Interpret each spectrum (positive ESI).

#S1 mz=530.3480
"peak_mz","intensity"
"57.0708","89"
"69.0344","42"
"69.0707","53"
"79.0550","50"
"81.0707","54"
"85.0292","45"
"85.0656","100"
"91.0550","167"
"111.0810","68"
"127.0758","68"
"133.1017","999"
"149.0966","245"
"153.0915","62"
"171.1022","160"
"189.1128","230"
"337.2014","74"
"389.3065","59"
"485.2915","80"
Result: C31H48NO6+; most likely C31H44O6 as [M+NH4]+. No structure assigned. Confidence 0.90. RT = 3.2 min.
Annotated peaks: 485.2915 C29H41O6+ (C2H7N lost); 389.3065 C25H41O3+; 189.1128 C9H17O4+; 171.1022 C9H15O3+; 153.0915 C9H13O2+; 149.0966 C10H13O+; 133.1017 C10H13+; 127.0758 C7H11O2+; 111.0810 C7H11O+; 91.0550 C7H7+; 85.0656 C5H9O+; 85.0292 C4H5O2+; 81.0707 C6H9+; 79.0550 C6H7+; 69.0707 C5H9+; 69.0344 C4H5O+; 57.0708 C4H9+

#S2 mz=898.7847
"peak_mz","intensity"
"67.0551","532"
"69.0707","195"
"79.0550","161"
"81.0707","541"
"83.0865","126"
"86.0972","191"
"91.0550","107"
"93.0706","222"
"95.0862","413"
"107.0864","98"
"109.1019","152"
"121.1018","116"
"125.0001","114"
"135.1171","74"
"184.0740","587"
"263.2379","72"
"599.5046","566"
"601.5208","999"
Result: Level 4: C57H104NO6+. RT = 3.5 min.
Annotated peaks: 601.5208 C39H69O4+; 599.5046 C39H67O4+; 263.2379 C18H31O+; 184.0740 C9H12O4+•; 135.1171 C10H15+; 121.1018 C9H13+; 109.1019 C8H13+; 107.0864 C8H11+; 95.0862 C7H11+; 93.0706 C7H9+; 91.0550 C7H7+; 86.0972 C5H12N+; 83.0865 C6H11+; 81.0707 C6H9+; 79.0550 C6H7+; 69.0707 C5H9+; 67.0551 C5H7+

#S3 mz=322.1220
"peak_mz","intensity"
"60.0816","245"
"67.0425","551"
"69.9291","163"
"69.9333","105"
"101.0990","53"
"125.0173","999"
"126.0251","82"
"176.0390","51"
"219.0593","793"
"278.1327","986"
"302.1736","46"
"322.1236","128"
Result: Formula C15H19N3O3S ([M+H]+), rings plus double bonds: 8. No structure assigned. RT = 0.5 min.
Annotated peaks: 322.1236 C15H20N3O3S+ (precursor); 278.1327 C14H20N3OS+ (CO2 lost); 219.0593 C11H11N2OS+; 176.0390 C6H10NO3S+; 125.0173 C5H5N2S+; 60.0816 C3H10N+

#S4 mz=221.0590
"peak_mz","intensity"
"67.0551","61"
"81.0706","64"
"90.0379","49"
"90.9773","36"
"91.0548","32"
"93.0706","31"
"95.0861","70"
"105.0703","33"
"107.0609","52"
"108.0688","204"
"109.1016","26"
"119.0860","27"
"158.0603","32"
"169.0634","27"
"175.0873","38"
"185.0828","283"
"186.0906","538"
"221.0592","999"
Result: C10H10ClN4+; most likely C10H9ClN4 as [M+H]+. No structure assigned. Confidence 0.76. RT = 1.2 min.
Annotated peaks: 221.0592 C10H10ClN4+ (precursor); 186.0906 C10H10N4+•; 185.0828 C10H9N4+ (HCl lost); 108.0688 C6H8N2+•; 107.0609 C6H7N2+; 105.0703 C8H9+; 93.0706 C7H9+; 91.0548 C7H7+; 81.0706 C6H9+; 67.0551 C5H7+

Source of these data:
MS platform: Q Exactive Plus
Preparation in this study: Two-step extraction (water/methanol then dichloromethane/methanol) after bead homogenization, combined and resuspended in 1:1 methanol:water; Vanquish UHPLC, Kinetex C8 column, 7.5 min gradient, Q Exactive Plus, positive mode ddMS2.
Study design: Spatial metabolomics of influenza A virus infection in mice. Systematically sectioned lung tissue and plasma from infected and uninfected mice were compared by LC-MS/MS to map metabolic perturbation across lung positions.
Run type: pooled QC
Method: C8 reverse phase, positive polarity, ddMS2, Q Exactive Plus
Title: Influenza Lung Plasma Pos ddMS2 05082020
